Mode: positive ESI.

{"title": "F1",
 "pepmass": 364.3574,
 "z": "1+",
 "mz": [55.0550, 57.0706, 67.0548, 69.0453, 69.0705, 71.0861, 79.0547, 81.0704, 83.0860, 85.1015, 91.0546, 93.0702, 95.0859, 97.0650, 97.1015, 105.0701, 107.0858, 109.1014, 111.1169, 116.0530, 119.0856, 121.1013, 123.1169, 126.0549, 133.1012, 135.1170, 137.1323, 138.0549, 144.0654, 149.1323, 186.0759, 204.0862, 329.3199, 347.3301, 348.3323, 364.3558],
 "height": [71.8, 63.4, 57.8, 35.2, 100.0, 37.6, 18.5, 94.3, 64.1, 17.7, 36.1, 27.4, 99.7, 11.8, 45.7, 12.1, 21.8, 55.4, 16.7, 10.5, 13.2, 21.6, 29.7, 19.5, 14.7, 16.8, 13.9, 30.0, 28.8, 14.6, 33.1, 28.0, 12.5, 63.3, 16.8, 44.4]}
Composition C24H46NO+; not identified further. Retention 3.4 min.
Fragment ions: 364.3558 = C24H46NO+ (precursor) | 347.3301 = C24H43O+ (NH3 lost) | 329.3199 = C24H41+ (H2O + NH3 lost) | 149.1323 = C11H17+ | 137.1323 = C10H17+ | 135.1170 = C10H15+ | 133.1012 = C10H13+ | 123.1169 = C9H15+ | 121.1013 = C9H13+ | 119.0856 = C9H11+ | 111.1169 = C8H15+ | 109.1014 = C8H13+ | 107.0858 = C8H11+ | 105.0701 = C8H9+ | 97.1015 = C7H13+ | 97.0650 = C6H9O+ | 95.0859 = C7H11+ | 93.0702 = C7H9+ | 91.0546 = C7H7+ | 85.1015 = C6H13+ | 83.0860 = C6H11+ | 81.0704 = C6H9+ | 79.0547 = C6H7+ | 71.0861 = C5H11+ | 69.0705 = C5H9+ | 67.0548 = C5H7+ | 57.0706 = C4H9+ | 55.0550 = C4H7+

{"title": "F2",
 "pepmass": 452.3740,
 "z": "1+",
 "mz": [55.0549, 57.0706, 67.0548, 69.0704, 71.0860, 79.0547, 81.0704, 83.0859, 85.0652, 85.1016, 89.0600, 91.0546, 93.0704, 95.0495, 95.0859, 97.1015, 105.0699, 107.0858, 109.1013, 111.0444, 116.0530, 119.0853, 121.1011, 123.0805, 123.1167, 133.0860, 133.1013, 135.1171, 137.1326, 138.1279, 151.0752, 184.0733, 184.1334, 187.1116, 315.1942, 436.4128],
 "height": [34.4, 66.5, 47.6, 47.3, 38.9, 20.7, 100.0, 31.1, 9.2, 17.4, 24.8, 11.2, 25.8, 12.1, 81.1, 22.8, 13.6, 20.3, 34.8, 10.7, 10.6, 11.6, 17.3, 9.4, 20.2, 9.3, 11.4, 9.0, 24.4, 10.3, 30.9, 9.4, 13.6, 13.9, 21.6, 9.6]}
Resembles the [M+H-H2O]+ spectrum of MG 18:1 (m/z 339.2894); the precursor differs by +C6H11NO. Ion formula C27H50NO4+. The formula is firmer than the structure. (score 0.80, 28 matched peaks). Retention 3.4 min.
Fragment ions: 184.1334 = C10H18NO2+ | 137.1326 = C10H17+ | 135.1171 = C10H15+ | 133.1013 = C10H13+ | 123.1167 = C9H15+ | 121.1011 = C9H13+ | 109.1013 = C8H13+ | 107.0858 = C8H11+ | 105.0699 = C8H9+ | 97.1015 = C7H13+ | 95.0859 = C7H11+ | 93.0704 = C7H9+ | 91.0546 = C7H7+ | 85.1016 = C6H13+ | 85.0652 = C5H9O+ | 83.0859 = C6H11+ | 81.0704 = C6H9+ | 79.0547 = C6H7+ | 71.0860 = C5H11+ | 69.0704 = C5H9+ | 67.0548 = C5H7+ | 57.0706 = C4H9+ | 55.0549 = C4H7+

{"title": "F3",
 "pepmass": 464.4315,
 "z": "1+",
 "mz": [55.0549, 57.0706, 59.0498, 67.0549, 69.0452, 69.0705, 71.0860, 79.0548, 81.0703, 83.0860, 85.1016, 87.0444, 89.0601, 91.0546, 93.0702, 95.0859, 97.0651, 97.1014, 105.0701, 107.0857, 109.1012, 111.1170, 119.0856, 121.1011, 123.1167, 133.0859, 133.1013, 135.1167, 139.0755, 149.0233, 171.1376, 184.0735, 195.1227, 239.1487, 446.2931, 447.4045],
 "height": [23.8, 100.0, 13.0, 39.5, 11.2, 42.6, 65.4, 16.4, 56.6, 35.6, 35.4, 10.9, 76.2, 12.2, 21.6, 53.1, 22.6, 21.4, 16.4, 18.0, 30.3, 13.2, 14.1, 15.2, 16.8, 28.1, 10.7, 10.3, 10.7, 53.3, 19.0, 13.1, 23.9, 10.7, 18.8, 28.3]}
C26H58NO5+; most likely C26H54O5 as [M+NH4]+. No structure assigned. Retention 3.4 min.
Fragment ions: 447.4045 = C26H55O5+ (NH3 lost) | 195.1227 = C8H19O5+ | 171.1376 = C10H19O2+ | 139.0755 = C8H11O2+ | 135.1167 = C10H15+ | 133.1013 = C10H13+ | 123.1167 = C9H15+ | 121.1011 = C9H13+ | 119.0856 = C9H11+ | 111.1170 = C8H15+ | 109.1012 = C8H13+ | 107.0857 = C8H11+ | 105.0701 = C8H9+ | 97.1014 = C7H13+ | 97.0651 = C6H9O+ | 95.0859 = C7H11+ | 93.0702 = C7H9+ | 91.0546 = C7H7+ | 87.0444 = C4H7O2+ | 85.1016 = C6H13+ | 83.0860 = C6H11+ | 81.0703 = C6H9+ | 79.0548 = C6H7+ | 71.0860 = C5H11+ | 69.0705 = C5H9+ | 67.0549 = C5H7+ | 59.0498 = C3H7O+ | 57.0706 = C4H9+ | 55.0549 = C4H7+
Candidates for C26H54O5 [M+NH4]+, with the chance of each: 2-[2-[2-(2-octadecoxyethoxy)ethoxy]ethoxy]ethanol, CCCCCCCCCCCCCCCCCCOCCOCCOCCOCCO, p=46% | something else, p=54%

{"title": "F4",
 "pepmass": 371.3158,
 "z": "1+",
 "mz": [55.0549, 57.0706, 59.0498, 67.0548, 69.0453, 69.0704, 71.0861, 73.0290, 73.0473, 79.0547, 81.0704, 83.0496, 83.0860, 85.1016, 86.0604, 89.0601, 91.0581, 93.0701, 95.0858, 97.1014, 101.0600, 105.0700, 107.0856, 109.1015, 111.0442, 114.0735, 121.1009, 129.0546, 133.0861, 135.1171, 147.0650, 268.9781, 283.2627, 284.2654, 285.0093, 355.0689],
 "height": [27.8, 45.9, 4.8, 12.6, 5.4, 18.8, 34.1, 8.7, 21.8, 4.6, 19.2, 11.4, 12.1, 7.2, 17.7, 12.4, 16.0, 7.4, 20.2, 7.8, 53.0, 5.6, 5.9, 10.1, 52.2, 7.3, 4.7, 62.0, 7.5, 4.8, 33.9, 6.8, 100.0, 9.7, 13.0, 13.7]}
C22H43O4+; most likely C22H42O4 as [M+H]+. No structure assigned. Likely class: Fatty Acyls. Retention 3.4 min.
Fragment ions: 283.2627 = C18H35O2+ (C4H8O2 lost) | 147.0650 = C6H11O4+ | 135.1171 = C10H15+ | 129.0546 = C6H9O3+ | 121.1009 = C9H13+ | 111.0442 = C6H7O2+ | 109.1015 = C8H13+ | 107.0856 = C8H11+ | 105.0700 = C8H9+ | 101.0600 = C5H9O2+ | 97.1014 = C7H13+ | 95.0858 = C7H11+ | 93.0701 = C7H9+ | 85.1016 = C6H13+ | 83.0860 = C6H11+ | 83.0496 = C5H7O+ | 81.0704 = C6H9+ | 79.0547 = C6H7+ | 73.0290 = C3H5O2+ | 71.0861 = C5H11+ | 69.0704 = C5H9+ | 67.0548 = C5H7+ | 59.0498 = C3H7O+ | 57.0706 = C4H9+ | 55.0549 = C4H7+
Candidates for C22H42O4 [M+H]+, with the chance of each: Di(2-ethylhexyl) adipate, CCCCC(CC)COC(=O)CCCCC(=O)OCC(CC)CCCC, p=27% | 6-hexadecoxy-6-oxohexanoic acid, CCCCCCCCCCCCCCCCOC(=O)CCCCC(=O)O, p=10% | Dioctyl adipate, CCCCCCCCOC(=O)CCCCC(=O)OCCCCCCCC, p=10% | 6-hexadecan-7-yloxy-6-oxohexanoic acid, CCCCCCCCCC(CCCCCC)OC(=O)CCCCC(=O)O, p=3% | something else, p=50%

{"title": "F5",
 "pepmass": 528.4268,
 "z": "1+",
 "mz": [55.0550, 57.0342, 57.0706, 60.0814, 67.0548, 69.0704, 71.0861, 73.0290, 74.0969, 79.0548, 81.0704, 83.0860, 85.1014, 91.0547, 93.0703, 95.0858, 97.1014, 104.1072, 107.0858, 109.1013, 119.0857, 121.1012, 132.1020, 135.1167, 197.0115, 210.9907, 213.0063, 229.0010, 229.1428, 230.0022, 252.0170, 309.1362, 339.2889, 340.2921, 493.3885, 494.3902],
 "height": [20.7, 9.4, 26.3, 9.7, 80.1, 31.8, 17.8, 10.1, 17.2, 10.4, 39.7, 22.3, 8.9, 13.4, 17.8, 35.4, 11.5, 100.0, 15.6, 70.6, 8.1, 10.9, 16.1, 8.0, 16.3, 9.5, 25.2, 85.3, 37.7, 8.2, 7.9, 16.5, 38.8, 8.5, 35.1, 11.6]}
Composition C30H58NO6+; not identified further. Likely class: Glycerolipids. Retention 3.4 min.
Fragment ions: 493.3885 = C30H53O5+ (H2O + NH3 lost) | 339.2889 = C21H39O3+ (C9H19NO3 lost) | 135.1167 = C10H15+ | 121.1012 = C9H13+ | 119.0857 = C9H11+ | 109.1013 = C8H13+ | 107.0858 = C8H11+ | 97.1014 = C7H13+ | 95.0858 = C7H11+ | 93.0703 = C7H9+ | 91.0547 = C7H7+ | 85.1014 = C6H13+ | 83.0860 = C6H11+ | 81.0704 = C6H9+ | 79.0548 = C6H7+ | 73.0290 = C3H5O2+ | 71.0861 = C5H11+ | 69.0704 = C5H9+ | 67.0548 = C5H7+ | 57.0706 = C4H9+ | 57.0342 = C3H5O+ | 55.0550 = C4H7+

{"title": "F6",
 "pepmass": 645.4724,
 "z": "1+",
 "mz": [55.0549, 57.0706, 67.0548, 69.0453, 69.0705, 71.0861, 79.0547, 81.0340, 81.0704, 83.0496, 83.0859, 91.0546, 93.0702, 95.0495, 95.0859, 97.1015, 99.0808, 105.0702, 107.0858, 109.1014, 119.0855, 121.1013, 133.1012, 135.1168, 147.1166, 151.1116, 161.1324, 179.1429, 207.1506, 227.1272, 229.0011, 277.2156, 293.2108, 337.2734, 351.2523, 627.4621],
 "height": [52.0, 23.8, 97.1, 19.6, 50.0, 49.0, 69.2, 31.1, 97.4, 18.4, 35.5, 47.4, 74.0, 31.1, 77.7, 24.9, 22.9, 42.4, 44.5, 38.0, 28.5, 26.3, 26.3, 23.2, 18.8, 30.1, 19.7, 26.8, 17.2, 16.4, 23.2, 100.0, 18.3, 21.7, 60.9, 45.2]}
C39H65O7+; most likely C39H64O7 as [M+H]+. No structure assigned. Retention 3.4 min.
Fragment ions: 627.4621 = C39H63O6+ (H2O lost) | 351.2523 = C21H35O4+ | 337.2734 = C21H37O3+ | 293.2108 = C18H29O3+ | 277.2156 = C18H29O2+ | 179.1429 = C12H19O+ | 161.1324 = C12H17+ | 151.1116 = C10H15O+ | 147.1166 = C11H15+ | 135.1168 = C10H15+ | 133.1012 = C10H13+ | 121.1013 = C9H13+ | 119.0855 = C9H11+ | 109.1014 = C8H13+ | 107.0858 = C8H11+ | 105.0702 = C8H9+ | 99.0808 = C6H11O+ | 97.1015 = C7H13+ | 95.0859 = C7H11+ | 95.0495 = C6H7O+ | 93.0702 = C7H9+ | 91.0546 = C7H7+ | 83.0859 = C6H11+ | 83.0496 = C5H7O+ | 81.0704 = C6H9+ | 81.0340 = C5H5O+ | 79.0547 = C6H7+ | 71.0861 = C5H11+ | 69.0705 = C5H9+ | 67.0548 = C5H7+ | 57.0706 = C4H9+ | 55.0549 = C4H7+

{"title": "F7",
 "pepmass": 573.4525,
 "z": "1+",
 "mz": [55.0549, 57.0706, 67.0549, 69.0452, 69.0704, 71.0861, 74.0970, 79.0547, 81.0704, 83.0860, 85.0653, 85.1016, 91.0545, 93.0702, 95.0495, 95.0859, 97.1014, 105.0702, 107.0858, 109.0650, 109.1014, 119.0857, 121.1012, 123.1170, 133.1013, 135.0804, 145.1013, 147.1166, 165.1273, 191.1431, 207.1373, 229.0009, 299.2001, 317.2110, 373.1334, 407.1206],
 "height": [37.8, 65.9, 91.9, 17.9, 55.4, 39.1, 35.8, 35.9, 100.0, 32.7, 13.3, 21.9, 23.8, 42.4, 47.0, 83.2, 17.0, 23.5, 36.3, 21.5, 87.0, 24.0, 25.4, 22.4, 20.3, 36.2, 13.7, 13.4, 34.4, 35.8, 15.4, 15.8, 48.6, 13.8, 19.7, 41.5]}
Composition C36H61O5+; not identified further. Retention 3.5 min.
Fragment ions: 317.2110 = C20H29O3+ | 299.2001 = C20H27O2+ | 191.1431 = C13H19O+ | 165.1273 = C11H17O+ | 147.1166 = C11H15+ | 145.1013 = C11H13+ | 135.0804 = C9H11O+ | 133.1013 = C10H13+ | 123.1170 = C9H15+ | 121.1012 = C9H13+ | 119.0857 = C9H11+ | 109.1014 = C8H13+ | 109.0650 = C7H9O+ | 107.0858 = C8H11+ | 105.0702 = C8H9+ | 97.1014 = C7H13+ | 95.0859 = C7H11+ | 95.0495 = C6H7O+ | 93.0702 = C7H9+ | 91.0545 = C7H7+ | 85.1016 = C6H13+ | 85.0653 = C5H9O+ | 83.0860 = C6H11+ | 81.0704 = C6H9+ | 79.0547 = C6H7+ | 71.0861 = C5H11+ | 69.0704 = C5H9+ | 67.0549 = C5H7+ | 57.0706 = C4H9+ | 55.0549 = C4H7+

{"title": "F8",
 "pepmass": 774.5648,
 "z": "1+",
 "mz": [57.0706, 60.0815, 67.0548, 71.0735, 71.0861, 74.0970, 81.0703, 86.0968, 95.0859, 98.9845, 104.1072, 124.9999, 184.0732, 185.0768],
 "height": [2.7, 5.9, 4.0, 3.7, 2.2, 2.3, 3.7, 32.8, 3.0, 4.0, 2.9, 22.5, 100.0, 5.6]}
Composition C42H81NO9P+; not identified further. Likely class: Glycerophospholipids. Retention 3.5 min.
Fragment ions: 184.0732 = C5H15NO4P+ | 124.9999 = C2H6O4P+ | 98.9845 = H4O4P+ | 86.0968 = C5H12N+ | 67.0548 = C5H7+ | 60.0815 = C3H10N+

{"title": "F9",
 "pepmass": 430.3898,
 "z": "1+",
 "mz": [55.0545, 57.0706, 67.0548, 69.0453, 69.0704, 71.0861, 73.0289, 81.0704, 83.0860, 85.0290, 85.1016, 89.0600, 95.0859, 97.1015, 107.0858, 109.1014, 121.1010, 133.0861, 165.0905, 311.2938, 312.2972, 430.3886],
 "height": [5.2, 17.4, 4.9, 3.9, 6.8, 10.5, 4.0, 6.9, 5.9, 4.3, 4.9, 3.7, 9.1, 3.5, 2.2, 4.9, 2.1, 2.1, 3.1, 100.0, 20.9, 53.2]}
Composition C25H52NO4+; not identified further. Likely class: Fatty Acyls. Retention 3.5 min.
Fragment ions: 430.3886 = C25H52NO4+ (precursor) | 311.2938 = C20H39O2+ (C5H13NO2 lost) | 109.1014 = C8H13+ | 95.0859 = C7H11+ | 85.1016 = C6H13+ | 85.0290 = C4H5O2+ | 83.0860 = C6H11+ | 81.0704 = C6H9+ | 73.0289 = C3H5O2+ | 71.0861 = C5H11+ | 69.0704 = C5H9+ | 67.0548 = C5H7+ | 57.0706 = C4H9+ | 55.0545 = C4H7+
Candidates for C25H52NO4 [M]+, with the chance of each: bis(2-hydroxyethyl)-methyl-(2-octadecanoyloxyethyl)azanium, CCCCCCCCCCCCCCCCCC(=O)OCC[N+](C)(CCO)CCO, p=36% | something else, p=64%

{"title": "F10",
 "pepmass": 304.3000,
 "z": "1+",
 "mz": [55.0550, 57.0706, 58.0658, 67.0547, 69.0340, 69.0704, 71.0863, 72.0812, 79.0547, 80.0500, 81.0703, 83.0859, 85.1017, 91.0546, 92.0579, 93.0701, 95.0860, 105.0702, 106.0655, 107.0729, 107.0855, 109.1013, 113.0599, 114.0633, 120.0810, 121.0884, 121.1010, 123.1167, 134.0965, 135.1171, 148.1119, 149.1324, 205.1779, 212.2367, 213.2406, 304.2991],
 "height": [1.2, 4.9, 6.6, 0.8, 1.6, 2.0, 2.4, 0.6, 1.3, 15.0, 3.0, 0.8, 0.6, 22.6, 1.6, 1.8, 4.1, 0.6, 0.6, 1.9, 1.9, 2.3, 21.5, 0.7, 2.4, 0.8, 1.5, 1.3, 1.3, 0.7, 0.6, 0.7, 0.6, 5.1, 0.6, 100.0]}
Composition C21H38N+; not identified further. Retention 3.6 min.
Fragment ions: 304.2991 = C21H38N+ (precursor) | 134.0965 = C9H12N+ (C12H26 lost) | 123.1167 = C9H15+ (C12H23N lost) | 121.1010 = C9H13+ (C12H25N lost) | 120.0810 = C8H10N+ (C13H28 lost) | 109.1013 = C8H13+ (C13H25N lost) | 107.0855 = C8H11+ (C13H27N lost) | 95.0860 = C7H11+ | 93.0701 = C7H9+ | 91.0546 = C7H7+ | 81.0703 = C6H9+ | 80.0500 = C5H6N+ | 79.0547 = C6H7+ | 71.0863 = C5H11+ | 69.0704 = C5H9+ | 58.0658 = C3H8N+ | 57.0706 = C4H9+ | 55.0550 = C4H7+

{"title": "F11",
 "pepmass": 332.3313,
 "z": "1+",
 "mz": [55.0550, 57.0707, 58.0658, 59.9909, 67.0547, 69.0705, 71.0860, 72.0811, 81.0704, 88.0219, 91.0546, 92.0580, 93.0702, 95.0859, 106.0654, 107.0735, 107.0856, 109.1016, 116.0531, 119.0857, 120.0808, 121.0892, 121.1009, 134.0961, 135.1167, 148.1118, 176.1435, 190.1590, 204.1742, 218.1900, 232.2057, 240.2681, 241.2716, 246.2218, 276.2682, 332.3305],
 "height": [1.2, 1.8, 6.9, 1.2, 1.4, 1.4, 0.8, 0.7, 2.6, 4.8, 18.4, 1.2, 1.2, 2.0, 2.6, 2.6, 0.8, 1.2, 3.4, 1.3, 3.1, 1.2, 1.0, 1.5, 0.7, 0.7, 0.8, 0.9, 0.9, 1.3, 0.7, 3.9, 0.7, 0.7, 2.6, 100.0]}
Composition C23H42N+; not identified further. Retention 3.7 min.
Fragment ions: 332.3305 = C23H42N+ (precursor) | 276.2682 = C19H34N+ (C4H8 lost) | 240.2681 = C16H34N+ (C7H8 lost) | 218.1900 = C15H24N+ (C8H18 lost) | 204.1742 = C14H22N+ (C9H20 lost) | 190.1590 = C13H20N+ (C10H22 lost) | 176.1435 = C12H18N+ (C11H24 lost) | 134.0961 = C9H12N+ (C14H30 lost) | 121.1009 = C9H13+ | 120.0808 = C8H10N+ | 119.0857 = C9H11+ | 109.1016 = C8H13+ | 107.0856 = C8H11+ | 107.0735 = C7H9N+• | 106.0654 = C7H8N+ | 95.0859 = C7H11+ | 93.0702 = C7H9+ | 91.0546 = C7H7+ | 81.0704 = C6H9+ | 71.0860 = C5H11+ | 69.0705 = C5H9+ | 67.0547 = C5H7+ | 58.0658 = C3H8N+ | 57.0707 = C4H9+ | 55.0550 = C4H7+

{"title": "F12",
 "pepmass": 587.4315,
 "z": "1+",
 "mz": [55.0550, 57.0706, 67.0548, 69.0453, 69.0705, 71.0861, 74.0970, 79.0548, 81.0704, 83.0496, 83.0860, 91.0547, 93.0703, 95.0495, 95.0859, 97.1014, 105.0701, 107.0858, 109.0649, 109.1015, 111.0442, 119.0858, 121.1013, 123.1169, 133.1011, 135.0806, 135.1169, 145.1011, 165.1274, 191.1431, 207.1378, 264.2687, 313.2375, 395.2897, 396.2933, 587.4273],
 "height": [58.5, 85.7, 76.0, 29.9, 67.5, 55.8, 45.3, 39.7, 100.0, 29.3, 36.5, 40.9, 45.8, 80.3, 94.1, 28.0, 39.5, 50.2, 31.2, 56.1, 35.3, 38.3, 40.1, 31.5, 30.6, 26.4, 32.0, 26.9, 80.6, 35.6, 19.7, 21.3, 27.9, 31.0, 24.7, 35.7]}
Composition C36H59O6+; not identified further. Retention 3.7 min.
Fragment ions: 587.4273 = C36H59O6+ (precursor) | 313.2375 = C18H33O4+ | 207.1378 = C13H19O2+ | 191.1431 = C13H19O+ | 165.1274 = C11H17O+ | 145.1011 = C11H13+ | 135.1169 = C10H15+ | 135.0806 = C9H11O+ | 133.1011 = C10H13+ | 123.1169 = C9H15+ | 121.1013 = C9H13+ | 119.0858 = C9H11+ | 111.0442 = C6H7O2+ | 109.1015 = C8H13+ | 109.0649 = C7H9O+ | 107.0858 = C8H11+ | 105.0701 = C8H9+ | 97.1014 = C7H13+ | 95.0859 = C7H11+ | 95.0495 = C6H7O+ | 93.0703 = C7H9+ | 91.0547 = C7H7+ | 83.0860 = C6H11+ | 83.0496 = C5H7O+ | 81.0704 = C6H9+ | 79.0548 = C6H7+ | 71.0861 = C5H11+ | 69.0705 = C5H9+ | 67.0548 = C5H7+ | 57.0706 = C4H9+ | 55.0550 = C4H7+

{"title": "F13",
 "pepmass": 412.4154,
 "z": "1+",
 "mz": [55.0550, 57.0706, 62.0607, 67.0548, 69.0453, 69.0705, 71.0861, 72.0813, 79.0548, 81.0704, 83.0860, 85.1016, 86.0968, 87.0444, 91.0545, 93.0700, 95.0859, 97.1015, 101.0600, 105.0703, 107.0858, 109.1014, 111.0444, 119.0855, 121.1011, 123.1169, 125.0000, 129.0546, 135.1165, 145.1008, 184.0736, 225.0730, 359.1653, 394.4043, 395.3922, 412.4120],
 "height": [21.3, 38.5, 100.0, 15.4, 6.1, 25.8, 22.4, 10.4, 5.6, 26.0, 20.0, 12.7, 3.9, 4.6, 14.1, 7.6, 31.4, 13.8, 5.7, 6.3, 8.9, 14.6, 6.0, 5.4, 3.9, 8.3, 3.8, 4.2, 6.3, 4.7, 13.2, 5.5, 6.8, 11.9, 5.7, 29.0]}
[M+H]+ of NAE 24:0, C26H53NO2 (rule-based lipid annotation). Retention 3.7 min.
Fragment ions: 412.4120 = C26H54NO2+ (precursor) | 394.4043 = C26H52NO+ (H2O lost) | 135.1165 = C10H15+ | 123.1169 = C9H15+ | 119.0855 = C9H11+ | 109.1014 = C8H13+ | 107.0858 = C8H11+ | 105.0703 = C8H9+ | 101.0600 = C5H9O2+ | 97.1015 = C7H13+ | 95.0859 = C7H11+ | 93.0700 = C7H9+ | 91.0545 = C7H7+ | 87.0444 = C4H7O2+ | 85.1016 = C6H13+ | 83.0860 = C6H11+ | 81.0704 = C6H9+ | 79.0548 = C6H7+ | 72.0813 = C4H10N+ | 71.0861 = C5H11+ | 69.0705 = C5H9+ | 67.0548 = C5H7+ | 62.0607 = C2H8NO+ | 57.0706 = C4H9+ | 55.0550 = C4H7+

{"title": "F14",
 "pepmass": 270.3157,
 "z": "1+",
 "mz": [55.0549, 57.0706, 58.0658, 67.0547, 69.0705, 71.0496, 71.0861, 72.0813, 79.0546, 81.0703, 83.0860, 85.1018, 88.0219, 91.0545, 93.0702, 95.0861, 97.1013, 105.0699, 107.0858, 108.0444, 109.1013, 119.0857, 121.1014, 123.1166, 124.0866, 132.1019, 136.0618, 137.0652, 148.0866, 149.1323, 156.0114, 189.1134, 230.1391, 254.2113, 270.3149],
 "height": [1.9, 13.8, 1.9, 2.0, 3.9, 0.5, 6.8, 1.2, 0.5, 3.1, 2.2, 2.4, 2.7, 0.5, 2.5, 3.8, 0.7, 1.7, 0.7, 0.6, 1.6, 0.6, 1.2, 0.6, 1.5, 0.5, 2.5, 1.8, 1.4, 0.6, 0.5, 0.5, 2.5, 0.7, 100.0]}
Composition C18H40N+; not identified further. Retention 3.7 min.
Fragment ions: 270.3149 = C18H40N+ (precursor) | 97.1013 = C7H13+ (C11H27N lost) | 85.1018 = C6H13+ (C12H27N lost) | 83.0860 = C6H11+ (C12H29N lost) | 72.0813 = C4H10N+ (C14H30 lost) | 71.0861 = C5H11+ (C13H29N lost) | 69.0705 = C5H9+ | 58.0658 = C3H8N+ | 57.0706 = C4H9+ | 55.0549 = C4H7+

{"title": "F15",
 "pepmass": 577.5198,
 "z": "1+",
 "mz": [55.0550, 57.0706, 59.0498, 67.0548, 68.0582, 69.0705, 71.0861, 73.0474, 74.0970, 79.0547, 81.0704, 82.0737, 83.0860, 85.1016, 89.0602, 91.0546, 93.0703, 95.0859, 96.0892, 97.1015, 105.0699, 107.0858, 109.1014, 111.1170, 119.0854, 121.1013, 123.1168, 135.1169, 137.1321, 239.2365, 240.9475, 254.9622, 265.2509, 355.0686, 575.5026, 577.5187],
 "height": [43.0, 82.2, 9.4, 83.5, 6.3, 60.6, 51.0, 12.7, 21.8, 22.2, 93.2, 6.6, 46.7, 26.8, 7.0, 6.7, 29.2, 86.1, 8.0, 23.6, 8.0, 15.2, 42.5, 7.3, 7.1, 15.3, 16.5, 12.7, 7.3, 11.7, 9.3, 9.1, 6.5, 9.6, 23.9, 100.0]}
Composition C37H69O4+; not identified further. Likely class: Glycerolipids. Retention 3.7 min.
Fragment ions: 577.5187 = C37H69O4+ (precursor) | 239.2365 = C16H31O+ | 137.1321 = C10H17+ | 135.1169 = C10H15+ | 123.1168 = C9H15+ | 121.1013 = C9H13+ | 119.0854 = C9H11+ | 111.1170 = C8H15+ | 109.1014 = C8H13+ | 107.0858 = C8H11+ | 105.0699 = C8H9+ | 97.1015 = C7H13+ | 95.0859 = C7H11+ | 93.0703 = C7H9+ | 91.0546 = C7H7+ | 85.1016 = C6H13+ | 83.0860 = C6H11+ | 81.0704 = C6H9+ | 79.0547 = C6H7+ | 71.0861 = C5H11+ | 69.0705 = C5H9+ | 67.0548 = C5H7+ | 59.0498 = C3H7O+ | 57.0706 = C4H9+ | 55.0550 = C4H7+

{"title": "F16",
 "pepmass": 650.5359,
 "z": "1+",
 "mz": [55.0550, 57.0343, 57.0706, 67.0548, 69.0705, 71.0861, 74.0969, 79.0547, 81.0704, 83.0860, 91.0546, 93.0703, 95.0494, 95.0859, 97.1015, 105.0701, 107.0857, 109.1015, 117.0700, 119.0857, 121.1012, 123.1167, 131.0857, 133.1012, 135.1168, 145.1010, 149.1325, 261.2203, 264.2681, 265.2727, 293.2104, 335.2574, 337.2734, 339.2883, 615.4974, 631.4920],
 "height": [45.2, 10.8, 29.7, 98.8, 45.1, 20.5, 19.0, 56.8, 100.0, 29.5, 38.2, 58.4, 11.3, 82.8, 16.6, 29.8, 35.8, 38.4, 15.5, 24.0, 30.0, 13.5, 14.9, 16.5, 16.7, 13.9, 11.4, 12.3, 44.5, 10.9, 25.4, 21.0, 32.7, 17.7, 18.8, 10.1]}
Composition C39H72NO6+; not identified further. Likely class: Glycerolipids. Retention 3.7 min.
Fragment ions: 615.4974 = C39H67O5+ (H2O + NH3 lost) | 337.2734 = C21H37O3+ | 335.2574 = C21H35O3+ | 264.2681 = C18H34N+ | 149.1325 = C11H17+ | 145.1010 = C11H13+ | 135.1168 = C10H15+ | 133.1012 = C10H13+ | 131.0857 = C10H11+ | 123.1167 = C9H15+ | 121.1012 = C9H13+ | 119.0857 = C9H11+ | 117.0700 = C9H9+ | 109.1015 = C8H13+ | 107.0857 = C8H11+ | 105.0701 = C8H9+ | 97.1015 = C7H13+ | 95.0859 = C7H11+ | 95.0494 = C6H7O+ | 93.0703 = C7H9+ | 91.0546 = C7H7+ | 83.0860 = C6H11+ | 81.0704 = C6H9+ | 79.0547 = C6H7+ | 71.0861 = C5H11+ | 69.0705 = C5H9+ | 67.0548 = C5H7+ | 57.0706 = C4H9+ | 57.0343 = C3H5O+ | 55.0550 = C4H7+

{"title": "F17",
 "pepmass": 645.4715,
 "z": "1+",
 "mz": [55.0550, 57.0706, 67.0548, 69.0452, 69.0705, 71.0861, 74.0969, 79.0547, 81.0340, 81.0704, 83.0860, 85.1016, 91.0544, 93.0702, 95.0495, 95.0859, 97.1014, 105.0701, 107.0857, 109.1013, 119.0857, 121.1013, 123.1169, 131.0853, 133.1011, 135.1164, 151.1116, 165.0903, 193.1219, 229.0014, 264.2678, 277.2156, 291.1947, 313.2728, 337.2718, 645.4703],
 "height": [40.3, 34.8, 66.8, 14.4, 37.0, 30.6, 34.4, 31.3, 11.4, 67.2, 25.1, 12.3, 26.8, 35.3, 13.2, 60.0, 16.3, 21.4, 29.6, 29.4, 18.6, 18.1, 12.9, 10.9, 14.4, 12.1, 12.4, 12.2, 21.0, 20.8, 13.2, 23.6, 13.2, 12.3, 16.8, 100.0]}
Composition C39H65O7+; not identified further. Retention 3.8 min.
Fragment ions: 645.4703 = C39H65O7+ (precursor) | 193.1219 = C12H17O2+ | 151.1116 = C10H15O+ | 135.1164 = C10H15+ | 133.1011 = C10H13+ | 131.0853 = C10H11+ | 123.1169 = C9H15+ | 121.1013 = C9H13+ | 119.0857 = C9H11+ | 109.1013 = C8H13+ | 107.0857 = C8H11+ | 105.0701 = C8H9+ | 97.1014 = C7H13+ | 95.0859 = C7H11+ | 95.0495 = C6H7O+ | 93.0702 = C7H9+ | 91.0544 = C7H7+ | 85.1016 = C6H13+ | 83.0860 = C6H11+ | 81.0704 = C6H9+ | 81.0340 = C5H5O+ | 79.0547 = C6H7+ | 71.0861 = C5H11+ | 69.0705 = C5H9+ | 67.0548 = C5H7+ | 57.0706 = C4H9+ | 55.0550 = C4H7+

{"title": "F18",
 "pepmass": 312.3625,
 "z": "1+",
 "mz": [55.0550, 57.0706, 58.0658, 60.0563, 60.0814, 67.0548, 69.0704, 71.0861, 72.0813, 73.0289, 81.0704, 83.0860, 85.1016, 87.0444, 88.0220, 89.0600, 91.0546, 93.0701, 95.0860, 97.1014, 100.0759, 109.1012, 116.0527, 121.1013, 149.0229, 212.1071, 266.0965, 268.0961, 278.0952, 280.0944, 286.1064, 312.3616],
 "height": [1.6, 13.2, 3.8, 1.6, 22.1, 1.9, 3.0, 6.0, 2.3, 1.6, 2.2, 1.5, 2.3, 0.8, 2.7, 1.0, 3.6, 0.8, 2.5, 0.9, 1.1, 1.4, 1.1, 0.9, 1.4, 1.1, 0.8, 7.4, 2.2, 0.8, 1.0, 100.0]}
Composition C21H46N+; not identified further. Retention 3.8 min.
Fragment ions: 312.3616 = C21H46N+ (precursor) | 97.1014 = C7H13+ | 85.1016 = C6H13+ | 83.0860 = C6H11+ | 72.0813 = C4H10N+ | 71.0861 = C5H11+ | 69.0704 = C5H9+ | 60.0814 = C3H10N+ | 58.0658 = C3H8N+ | 57.0706 = C4H9+ | 55.0550 = C4H7+
Candidates for C21H46N [M]+, with the chance of each: trimethyl(octadecyl)azanium, CCCCCCCCCCCCCCCCCC[N+](C)(C)C, p=33% | something else, p=67%

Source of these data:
Instrument: Q Exactive Plus
Method: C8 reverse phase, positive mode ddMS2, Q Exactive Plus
Run type: standard
Data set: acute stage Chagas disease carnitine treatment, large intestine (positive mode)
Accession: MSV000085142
